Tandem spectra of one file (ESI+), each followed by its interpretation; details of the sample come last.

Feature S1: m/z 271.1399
60.056   7
70.066   47 = C4H8N+
72.081   10 = C4H10N+ (C7H9N3O4 lost)
84.045   8 = C4H6NO+ (C7H13N3O3 lost)
84.081   21 = C5H10N+ (C6H9N3O4 lost)
101.060   5 = C5H9O2+ (C6H10N4O2 lost)
110.072   7 = C5H8N3+ (C6H11NO4 lost)
112.087   7 = C5H10N3+ (C6H9NO4 lost)
114.055   8 = C5H8NO2+ (C6H11N3O2 lost)
114.067   13 = C4H8N3O+ (C7H11NO3 lost)
116.071   11 = C5H10NO2+ (C6H9N3O2 lost)
123.092   5 = C7H11N2+ (C4H8N2O4 lost)
128.071   5 = C6H10NO2+ (C5H9N3O2 lost)
130.097   15 = C5H12N3O+ (C6H7NO3 lost)
142.050   5 = C6H8NO3+ (C5H11N3O lost)
152.071   7 = C8H10NO2+ (C3H9N3O2 lost)
157.109   5 = C6H13N4O+ (C5H6O3 lost)
166.086   50 = C9H12NO2+ (C2H7N3O2 lost)
166.098   22 = C8H12N3O+ (C3H7NO3 lost)
169.098   5 = C8H13N2O2+ (C3H6N2O2 lost)
210.087   6 = C9H12N3O3+ (C2H7NO lost)
224.105   5
225.123   5
227.103   6 = C10H15N2O4+ (CH4N2 lost)
229.130   11 = C9H17N4O3+ (C2H2O lost)
253.128   6
254.114   11 = C11H16N3O4+ (NH3 lost)
271.140   100 = C11H19N4O4+ (precursor)
Call: The ion is C11H19N4O4+. RT = 26 s

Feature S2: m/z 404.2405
70.066   3 = C4H8N+
84.082   3 = C5H10N+
86.097   4 = C5H12N+
90.909   2
173.129   2
201.971   2
226.855   2
248.030   2
387.215   3 = C21H32NaO5+ (NH3 lost)
404.242   100 = C21H35NNaO5+ (precursor)
Call: Ion C21H35NNaO5+, likely [M+Na]+ of C21H35NO5; structure open. This ion alone may not settle the call. RT = 160 s

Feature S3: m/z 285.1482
84.081   12
91.055   7 = C7H7+ (C11H14O3 lost)
93.071   7 = C7H9+ (C11H12O3 lost)
95.086   8 = C7H11+ (C11H10O3 lost)
105.070   12 = C8H9+ (C10H12O3 lost)
107.049   28 = C7H7O+ (C11H14O2 lost)
107.086   7 = C8H11+ (C10H10O3 lost)
119.086   6 = C9H11+ (C9H10O3 lost)
121.065   18 = C8H9O+ (C10H12O2 lost)
123.019   5
133.065   88 = C9H9O+ (C9H12O2 lost)
135.080   5 = C9H11O+ (C9H10O2 lost)
137.096   9 = C9H13O+ (C9H8O2 lost)
145.065   18 = C10H9O+ (C8H12O2 lost)
145.102   9 = C11H13+ (C7H8O3 lost)
147.081   100 = C10H11O+ (C8H10O2 lost)
147.116   7 = C11H15+ (C7H6O3 lost)
157.100   5
173.096   88 = C12H13O+ (C6H8O2 lost)
174.099   6
191.107   40 = C12H15O2+ (C6H6O lost)
197.134   5
221.095   5
225.091   7 = C15H13O2+ (C3H8O lost)
239.106   58 = C16H15O2+ (C2H6O lost)
240.196   18
267.138   21 = C18H19O2+ (H2O lost)
267.176   10
Call: The ion is best explained as C18H21O3+. RT = 191 s

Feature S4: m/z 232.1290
70.066   25 = C4H8N+ (C5H10N2O4 lost)
72.082   35 = C4H10N+ (C5H8N2O4 lost)
84.045   16 = C4H6NO+ (C5H12N2O3 lost)
84.081   100 = C5H10N+ (C4H8N2O4 lost)
85.040   72 = C3H5N2O+ (C6H13NO3 lost)
86.097   33 = C5H12N+ (C4H6N2O4 lost)
97.029   11 = C5H5O2+ (C4H13N3O2 lost)
99.056   29 = C4H7N2O+ (C5H11NO3 lost)
100.076   24 = C5H10NO+ (C4H8N2O3 lost)
101.060   12 = C5H9O2+ (C4H9N3O2 lost)
102.055   20 = C4H8NO2+ (C5H10N2O2 lost)
116.071   20 = C5H10NO2+ (C4H8N2O2 lost)
126.092   14 = C7H12NO+ (C2H6N2O3 lost)
127.087   48 = C6H11N2O+ (C3H7NO3 lost)
128.071   99 = C6H10NO2+ (C3H8N2O2 lost)
129.092   13
129.102   15 = C6H13N2O+ (C3H5NO3 lost)
130.086   12 = C6H12NO2+ (C3H6N2O2 lost)
140.107   12 = C8H14NO+ (CH4N2O3 lost)
153.091   34
168.102   13
172.096   11 = C8H14NO3+ (CH4N2O lost)
173.092   64 = C7H13N2O3+ (C2H5NO lost)
186.112   39
196.096   12
213.123   13
214.107   24
215.103   29 = C9H15N2O4+ (NH3 lost)
Call: Ion C9H18N3O4+, likely [M+H]+ of C9H17N3O4; structure open. RT = 27 s.
Candidates for C9H17N3O4 [M+H]+, with the chance of each: N-acetylhomocitrulline, CC(=O)NC(CCCCNC(N)=O)C(=O)O (44%); CC(=O)NC(=O)NCCCCC(N)C(=O)O (in silico) (3%); other (53%)

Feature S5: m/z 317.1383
56.050   4
66.000   5
86.097   12
119.993   6
123.044   100 = C7H7O2+ (C11H14O3 lost)
133.065   6 = C9H9O+ (C9H12O4 lost)
137.060   10 = C8H9O2+ (C10H12O3 lost)
144.066   5
149.060   31 = C9H9O2+ (C9H12O3 lost)
151.076   6 = C9H11O2+ (C9H10O3 lost)
163.075   16 = C10H11O2+ (C8H10O3 lost)
175.075   77 = C11H11O2+ (C7H10O3 lost)
189.091   6 = C12H13O2+ (C6H8O3 lost)
299.129   35 = C18H19O4+ (H2O lost)
Call: Precursor ion composition C18H21O5+; no structure assigned. RT = 149 s

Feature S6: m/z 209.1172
55.019   7 = C3H3O+ (C9H14O2 lost)
67.055   9 = C5H7+ (C7H10O3 lost)
79.055   9 = C6H7+ (C6H10O3 lost)
81.070   19 = C6H9+ (C6H8O3 lost)
83.050   14 = C5H7O+ (C7H10O2 lost)
91.055   9 = C7H7+ (C5H10O3 lost)
93.070   14 = C7H9+ (C5H8O3 lost)
95.086   10 = C7H11+ (C5H6O3 lost)
99.045   7 = C5H7O2+ (C7H10O lost)
107.086   11 = C8H11+ (C4H6O3 lost)
111.044   33 = C6H7O2+ (C6H10O lost)
111.080   9 = C7H11O+ (C5H6O2 lost)
121.101   12 = C9H13+ (C3H4O3 lost)
125.060   13 = C7H9O2+ (C5H8O lost)
129.054   8 = C6H9O3+ (C6H8 lost)
131.086   15 = C10H11+ (C2H6O3 lost)
135.080   7 = C9H11O+ (C3H6O2 lost)
135.117   19 = C10H15+ (C2H2O3 lost)
145.101   19 = C11H13+ (CH2O2 + H2O lost)
149.022   6
149.060   10 = C9H9O2+ (C3H8O lost)
149.096   28 = C10H13O+ (C2H4O2 lost)
163.111   39 = C11H15O+ (CH2O2 lost)
167.086   8
173.096   18 = C12H13O+ (2 H2O lost)
181.123   13 = C11H17O2+ (CO lost)
191.107   59 = C12H15O2+ (H2O lost)
209.117   100 = C12H17O3+ (precursor)
Call: The ion is C12H17O3+. RT = 211 s

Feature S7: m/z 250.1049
50.036   5
55.055   10 = C4H7+ (C7H10NNaO4 lost)
83.869   6
84.082   7 = C5H10N+ (C6H7NaO4 lost)
101.060   15 = C5H9O2+ (C6H8NNaO2 lost)
102.920   6
135.080   9 = C9H11O+ (C2H6NNaO3 lost)
150.128   34
155.086   7
174.089   40 = C9H13NNaO+ (C2H4O3 lost)
187.112   10
218.079   100 = C10H13NNaO3+ (CH4O lost)
221.118   7
233.152   8
250.106   38 = C11H17NNaO4+ (precursor)
Call: Ion C11H17NNaO4+, likely [M+Na]+ of C11H17NO4; structure open. RT = 185 s

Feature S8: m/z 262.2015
70.066   15 = C4H8N+ (C9H20O4 lost)
76.018   5
84.082   11 = C5H10N+ (C8H18O4 lost)
86.097   18 = C5H12N+ (C8H16O4 lost)
101.060   6 = C5H9O2+ (C8H19NO2 lost)
112.076   10 = C6H10NO+ (C7H18O3 lost)
130.086   18 = C6H12NO2+ (C7H16O2 lost)
181.989   6
226.179   6
238.094   7
244.192   6 = C13H26NO3+ (H2O lost)
262.201   100 = C13H28NO4+ (precursor)
Call: Best ion formula, uncertain: C13H28NO4+. RT = 147 s

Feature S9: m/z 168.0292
56.966   5
76.922   4
79.055   5
79.960   4
83.096   4
84.960   9
94.029   5 = C5H4NO+ (C2H2O3 lost)
95.050   8
96.044   5 = C5H6NO+ (C2O3 lost)
108.045   8
112.040   6 = C5H6NO2+ (C2O2 lost)
116.966   14
121.065   7
121.084   5
123.044   14
124.039   9 = C6H6NO2+ (CO2 lost)
139.076   5
139.982   7
140.034   100 = C6H6NO3+ (CO lost)
168.029   91 = C7H6NO4+ (precursor)
Call: Ion C7H6NO4+, likely [M+H]+ of C7H5NO4; structure open. RT = 58 s.
Candidates for C7H5NO4 [M+H]+, with the chance of each: Dinicotinic acid, O=C(O)c1cncc(C(=O)O)c1 (13%); 2,6-Pyridinedicarboxylic acid, O=C(O)c1cccc(C(=O)O)n1 (11%); 6-formyloxypyridine-2-carboxylic acid, O=COc1cccc(C(=O)O)n1 (6%); other (70%)

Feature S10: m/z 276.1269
81.070   8 = C6H9+ (C6H13NO4S lost)
84.081   24
86.097   9
91.055   11 = C7H7+ (C5H15NO4S lost)
93.070   30 = C7H9+ (C5H13NO4S lost)
95.086   6 = C7H11+ (C5H11NO4S lost)
107.086   9 = C8H11+ (C4H11NO4S lost)
112.076   31
117.070   13 = C9H9+ (C3H13NO4S lost)
119.085   6 = C9H11+ (C3H11NO4S lost)
121.065   24 = C8H9O+ (C4H13NO3S lost)
130.086   25
131.090   6
135.081   68 = C9H11O+ (C3H11NO3S lost)
138.055   10
140.070   24
145.065   7 = C10H9O+ (C2H13NO3S lost)
153.091   16 = C9H13O2+ (C3H9NO2S lost)
163.075   100 = C10H11O2+ (C2H11NO2S lost)
181.086   82 = C10H13O3+ (C2H9NOS lost)
199.096   37 = C10H15O4+ (C2H7NS lost)
202.032   14
240.195   12
248.037   17
257.129   11
258.207   9
259.100   48 = C12H19O4S+ (NH3 lost)
276.128   8 = C12H22NO4S+ (precursor)
Call: The ion is C12H22NO4S+. RT = 147 s

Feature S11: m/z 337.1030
70.066   2
72.081   2
84.081   4 = C5H10N+
130.086   1
216.089   7 = C12H12N2O2+•
217.095   1
245.092   25 = C13H13N2O3+ (C2H4O4 lost)
246.094   2
262.094   4
291.097   57 = C14H15N2O5+ (CH2O2 lost)
292.100   5
319.128   1
337.103   100 = C15H17N2O7+ (precursor)
Call: Best ion formula, uncertain: C15H17N2O7+. RT = 30 s

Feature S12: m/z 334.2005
50.968   2
59.896   2
95.086   4 = C7H11+
105.070   3
109.064   3
119.086   4 = C9H11+
131.086   3
145.996   3
147.117   3
149.096   4 = C10H13O+ (C9H15NO3 lost)
157.102   3
174.826   2
175.112   3
212.142   3
227.167   7
252.174   20 = C18H22N+ (CH6O4 lost)
254.190   5
269.188   3
270.186   13 = C18H24NO+ (CH2O2 + H2O lost)
298.180   84 = C19H24NO2+ (2 H2O lost)
299.184   7
315.196   13
316.191   35 = C19H26NO3+ (H2O lost)
317.192   4
334.201   100 = C19H28NO4+ (precursor)
Call: Ion C19H28NO4+, likely [M+H]+ of C19H27NO4; structure open. RT = 188 s.
Candidates for C19H27NO4 [M+H]+, with the chance of each: Drotebanol, COc1ccc2c(c1OC)C13CCN(C)C(C2)C1(O)CCC(O)C3 (31%); other (69%)

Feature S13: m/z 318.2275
67.055   8 = C5H7+
68.931   5
69.070   6 = C5H9+
70.066   10
81.070   7 = C6H9+
95.086   7 = C7H11+
107.086   6 = C8H11+
120.081   6
123.044   10 = C7H7O2+ (C9H25NO3 lost)
147.080   13 = C10H11O+ (C6H21NO4 lost)
149.060   100 = C9H9O2+ (C7H23NO3 lost)
173.096   32 = C12H13O+ (C4H19NO4 lost)
195.090   7
206.145   6
247.169   6 = C16H23O2+ (H9NO3 lost)
255.102   14
268.226   7
270.762   6
300.217   40 = C16H30NO4+ (H2O lost)
301.222   6
305.961   7
318.229   35 = C16H32NO5+ (precursor)
Call: Best ion formula, uncertain: C16H32NO5+. RT = 153 s

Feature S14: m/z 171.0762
56.966   1
70.066   3 = C4H8N+ (C3H3NO3 lost)
72.045   1
72.081   2 = C4H10N+ (C3HNO3 lost)
84.045   2
84.081   2
84.960   2
85.077   1
95.061   1
96.069   21
97.077   2 = C5H9N2+ (C2H2O3 lost)
98.061   2
100.076   51 = C5H10NO+ (C2HNO2 lost)
109.076   1
110.072   3
112.076   1
119.019   1
125.071   36 = C6H9N2O+ (CH2O2 lost)
126.055   3 = C6H8NO2+ (CH3NO lost)
126.075   1
126.092   2
129.102   1
131.019   1
146.997   2
153.064   1
154.035   2
171.076   100 = C7H11N2O3+ (precursor)
Call: Ion C7H11N2O3+, likely [M+H]+ of C7H10N2O3; structure open. RT = 17 s.
Candidates for C7H10N2O3 [M+H]+, with the chance of each: 1-methyl-5-imidazolelactic acid, Cn1cncc1CC(O)C(=O)O (41%); other (59%)

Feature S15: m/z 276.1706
81.070   3
83.061   5 = C4H7N2+ (C11H15NO2 lost)
94.066   6 = C6H8N+ (C9H14N2O2 lost)
95.061   44 = C5H7N2+ (C10H15NO2 lost)
95.086   3
99.045   3
105.071   4 = C8H9+ (C7H13N3O2 lost)
107.086   4
119.086   3
131.086   4
133.101   4
138.128   16 = C9H16N+ (C6H6N2O2 lost)
145.101   3
147.117   3
150.128   17 = C10H16N+ (C5H6N2O2 lost)
151.074   3
162.103   6 = C9H12N3+ (C6H10O2 lost)
179.070   5
188.143   8 = C13H18N+ (C2H4N2O2 lost)
189.091   4 = C12H13O2+ (C3H9N3 lost)
213.127   7
217.123   4 = C14H17O2+ (CH5N3 lost)
229.159   4
231.138   11
232.181   100 = C14H22N3+ (CO2 lost)
233.184   8
259.133   21
276.169   10 = C15H22N3O2+ (precursor)
Call: The ion is C15H22N3O2+. RT = 206 s.
Candidates for C15H21N3O2 [M+H]+, with the chance of each: CCCCCc1cccn1C(Cc1cnc[nH]1)C(=O)O (in silico) (12%); other (88%)

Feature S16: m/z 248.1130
55.055   7 = C4H7+ (C6H11NO6 lost)
67.055   12 = C5H7+ (C5H11NO6 lost)
70.066   14 = C4H8N+ (C6H10O6 lost)
72.081   69 = C4H10N+ (C6H8O6 lost)
84.045   11 = C4H6NO+ (C6H12O5 lost)
84.081   29 = C5H10N+ (C5H8O6 lost)
85.065   100 = C5H9O+ (C5H9NO5 lost)
86.097   9 = C5H12N+ (C5H6O6 lost)
95.086   13 = C7H11+ (C3H7NO6 lost)
100.040   20 = C4H6NO2+ (C6H12O4 lost)
100.076   14 = C5H10NO+ (C5H8O5 lost)
101.060   13 = C5H9O2+ (C5H9NO4 lost)
112.076   10 = C6H10NO+ (C4H8O5 lost)
118.086   14 = C5H12NO2+ (C5H6O4 lost)
130.050   6 = C5H8NO3+ (C5H10O3 lost)
130.086   11 = C6H12NO2+ (C4H6O4 lost)
148.097   15 = C6H14NO3+ (C4H4O3 lost)
150.058   11
166.086   13 = C9H12NO2+ (CH6O4 lost)
177.998   9
184.097   83 = C9H14NO3+ (CH2O2 + H2O lost)
188.128   11
202.107   27 = C9H16NO4+ (CH2O2 lost)
212.165   7
226.020   11
230.102   55 = C10H16NO5+ (H2O lost)
230.175   25
248.111   8 = C10H18NO6+ (precursor)
Call: Ion C10H18NO6+, likely [M+H]+ of C10H17NO6; structure open. RT = 30 s

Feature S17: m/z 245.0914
70.066   4
72.081   2
74.024   3
84.045   2
84.082   4
86.097   5
87.100   3
111.027   4
114.066   4
114.092   2
121.065   2
129.070   5 = C10H9+ (C3H4N2O3 lost)
130.065   3
132.102   3
138.092   2
144.081   11 = C10H10N+ (C3H3NO3 lost)
145.064   2
156.102   4
165.078   5
172.076   100 = C11H10NO+ (C2H3NO2 lost)
173.079   6
182.060   4 = C12H8NO+ (CH5NO2 lost)
199.087   6 = C12H11N2O+ (CH2O2 lost)
Call: Ion C13H13N2O3+, likely [M+H]+ of C13H12N2O3; structure open. RT = 38 s.
Candidates for C13H12N2O3 [M+H]+, with the chance of each: O=Cn1c2c(c3ccccc31)CC(C(=O)O)NC2 (24%); O=C1Cc2[nH]c3ccccc3c2CC(C(=O)O)N1 (6%); O=CC1NC(C(=O)O)Cc2c1[nH]c1ccccc21 (in silico) (5%); O=C1C=C2C=CC=C3NC=C(CC(C(=O)O)N1)C23 (4%); other (61%)

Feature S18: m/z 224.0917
56.966   4
97.966   5
99.965   5
108.928   6
109.076   11
120.081   9 = C8H10N+ (C3H4O4 lost)
148.076   28 = C9H10NO+ (C2H4O3 lost)
160.162   5
171.955   5
178.050   7 = C9H8NO3+ (C2H6O lost)
180.102   100 = C10H14NO2+ (CO2 lost)
181.106   6
192.065   8 = C10H10NO3+ (CH4O lost)
205.123   6
206.047   4
206.082   21 = C11H12NO3+ (H2O lost)
224.091   23 = C11H14NO4+ (precursor)
Call: Ion C11H14NO4+, likely [M+H]+ of C11H13NO4; structure open. RT = 124 s

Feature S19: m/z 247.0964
79.055   6 = C6H7+ (C8H8O4 lost)
93.070   7 = C7H9+ (C7H6O4 lost)
95.086   8 = C7H11+ (C7H4O4 lost)
97.065   11 = C6H9O+ (C8H6O3 lost)
105.070   7 = C8H9+ (C6H6O4 lost)
121.029   13 = C7H5O2+ (C7H10O2 lost)
124.087   24
131.085   6 = C10H11+ (C4H4O4 lost)
133.028   35 = C8H5O2+ (C6H10O2 lost)
133.065   8 = C9H9O+ (C5H6O3 lost)
145.065   8 = C10H9O+ (C4H6O3 lost)
145.101   17 = C11H13+ (C3H2O4 lost)
151.039   100 = C8H7O3+ (C6H8O lost)
152.043   6
155.086   7 = C12H11+ (C2H4O4 lost)
163.039   8 = C9H7O3+ (C5H8O lost)
165.070   11 = C13H9+ (CH6O4 lost)
173.096   8 = C12H13O+ (C2H2O3 lost)
175.111   9 = C12H15O+ (C2O3 lost)
183.081   14 = C13H11O+ (CH2O2 + H2O lost)
187.149   8
201.091   85 = C13H13O2+ (CH2O2 lost)
201.164   9
211.075   25 = C14H11O2+ (2 H2O lost)
219.102   9 = C13H15O3+ (CO lost)
229.086   99 = C14H13O3+ (H2O lost)
230.089   11
247.096   82 = C14H15O4+ (precursor)
Call: The ion is C14H15O4+. RT = 216 s

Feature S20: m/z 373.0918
81.070   4 = C6H9+
107.049   6 = C7H7O+
119.049   4 = C8H7O+
123.044   14 = C7H7O2+
130.041   4
131.049   6 = C9H7O+
135.044   11 = C8H7O2+
136.052   4
137.060   20 = C8H9O2+
147.044   14 = C9H7O2+
148.052   61 = C9H8O2+•
149.060   27 = C9H9O2+
151.039   8 = C8H7O3+
161.023   13 = C9H5O3+
162.068   11 = C10H10O2+•
163.039   6 = C9H7O3+
165.055   7 = C9H9O3+
167.070   5 = C9H11O3+
179.034   10 = C9H7O4+ (C10H10O4 lost)
193.014   4 = C9H5O5+ (C10H12O3 lost)
207.029   59 = C10H7O5+ (C9H10O3 lost)
208.034   5
209.045   38 = C10H9O5+ (C9H8O3 lost)
219.029   9 = C11H7O5+ (C8H10O3 lost)
323.056   9 = C18H11O6+ (CH6O2 lost)
343.082   44 = C18H15O7+ (CH2O lost)
344.083   6
373.092   100 = C19H17O8+ (precursor)
Call: Ion C19H17O8+, likely [M+H]+ of C19H16O8; structure open. Likely class: Coumarinolignans. RT = 202 s.
Candidates for C19H16O8 [M+H]+, with the chance of each: COc1c2c(cc3ccc(=O)oc13)OC(c1ccc(O)c(O)c1)C(CO)O2 (10%); COc1cc2ccc(=O)oc2c2c1OC(c1ccc(O)c(O)c1)C(CO)O2 (in silico) (3%); other (87%)

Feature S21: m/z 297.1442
55.055   4 = C4H7+
70.066   6 = C4H8N+
72.081   3 = C4H10N+
83.050   3 = C5H7O+
84.045   4 = C4H6NO+
84.081   32 = C5H10N+
85.065   4 = C5H9O+
86.097   4 = C5H12N+
101.060   7 = C5H9O2+ (C9H12N2O3 lost)
123.079   3
123.092   15 = C7H11N2+ (C7H10O5 lost)
126.055   13 = C6H8NO2+ (C8H13NO3 lost)
126.091   10 = C7H12NO+ (C7H9NO4 lost)
129.102   3 = C6H13N2O+ (C8H8O4 lost)
130.086   16 = C6H12NO2+ (C8H9NO3 lost)
136.061   4 = C4H10NO4+ (C10H11NO lost)
136.075   7 = C8H10NO+ (C6H11NO4 lost)
141.065   6 = C6H9N2O2+ (C8H12O3 lost)
150.055   5 = C8H8NO2+ (C6H13NO3 lost)
152.057   5
154.087   3 = C8H12NO2+ (C6H9NO3 lost)
168.065   4 = C8H10NO3+ (C6H11NO2 lost)
189.006   3
197.091   9
251.140   3 = C13H19N2O3+ (CH2O2 lost)
279.096   3
280.118   3 = C14H18NO5+ (NH3 lost)
297.144   100 = C14H21N2O5+ (precursor)
Call: Ion C14H21N2O5+, likely [M+H]+ of C14H20N2O5; structure open. RT = 27 s

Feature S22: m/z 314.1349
56.050   16 = C3H6N+
86.097   2
98.061   4 = C5H8NO+
110.060   2
110.071   13 = C5H8N3+
123.044   21 = C7H7O2+ (C6H13N3O4 lost)
136.076   4
137.059   3
144.066   12 = C6H10NO3+ (C7H10N2O3 lost)
149.060   3
153.066   28 = C7H9N2O2+ (C6H11NO4 lost)
156.077   6 = C6H10N3O2+ (C7H10O4 lost)
171.076   100 = C7H11N2O3+ (C6H9NO3 lost)
172.080   2
255.097   3
272.124   5 = C11H18N3O5+ (C2H2O lost)
279.101   2
296.123   3
297.112   8
Call: Formula C13H19N3O6 ([M+H]+), rings plus double bonds: 6. No structure assigned. RT = 43 s

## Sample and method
Source: Rattus norvegicus
Mass spectrometer: Q Exactive
Material: feces
Method: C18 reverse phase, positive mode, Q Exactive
Extract: methanol-water methanol-water (1:1)
Treatment: control diet
Strain: Sprague Dawley
Time: time point 2
Latitude and longitude as deposited: 42.06 N, 87.67 W
Dataset: ONR Primary - Stool and Plasma
Tags: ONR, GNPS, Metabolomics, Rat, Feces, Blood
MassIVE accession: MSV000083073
